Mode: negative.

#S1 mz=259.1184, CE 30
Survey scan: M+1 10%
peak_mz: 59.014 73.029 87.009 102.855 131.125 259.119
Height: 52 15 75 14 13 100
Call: Tentative composition C12H19O6-. Observed at 14.6 min.
Ranked candidates for C12H20O6 [M-H]-: 8-[(2S,4S)-2,4-dihydroxy-3-oxooxolan-2-yl]octanoic acid, O=C(O)CCCCCCCC1(O)OCC(O)C1=O, p=0.17; CC(=O)OCC1CC2OC(C)(C)OC2C(O)C1O, p=0.03; none of these, p=0.80
Assigned peaks: 59.014 C2H3O2-; 73.029 C3H5O2-; 87.009 C3H3O3-; 259.119 C12H19O6- precursor

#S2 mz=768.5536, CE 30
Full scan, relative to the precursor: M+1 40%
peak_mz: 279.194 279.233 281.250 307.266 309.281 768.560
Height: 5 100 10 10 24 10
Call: phosphatidylethanolamine; PE 38:3; C43H80NO8P; [M-H]-. Observed at 14.6 min.
Assigned peaks: 279.233 C18H31O2-; 309.281 C20H37O2-; 768.560 C43H79NO8P- precursor

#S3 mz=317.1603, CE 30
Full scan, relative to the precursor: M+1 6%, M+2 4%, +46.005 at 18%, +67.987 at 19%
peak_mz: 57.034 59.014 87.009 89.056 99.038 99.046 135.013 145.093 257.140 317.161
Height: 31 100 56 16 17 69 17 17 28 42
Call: The ion is C15H25O7-. Observed at 14.6 min.
Assigned peaks: 57.034 C3H5O-; 59.014 C2H3O2-; 87.009 C3H3O3-; 99.046 C5H7O2-; 257.140 C13H21O5- (loss of C2H4O2); 317.161 C15H25O7- precursor

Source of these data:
Species: Caenorhabditis elegans
Instrument: Thermo Orbitrap ID-X Tribrid
Sample: medium: NGM plates with OP50, 51 mM NaCl; method: negative mode lipidomics, C18; time: day 1 adult; material: whole worms (day 1 adults); genotype: wild type; chromatography: Reversed phase; Thermo Accucore Vanquish C18+ UHPLC (100 x 2.1mm, 1.5um)
Data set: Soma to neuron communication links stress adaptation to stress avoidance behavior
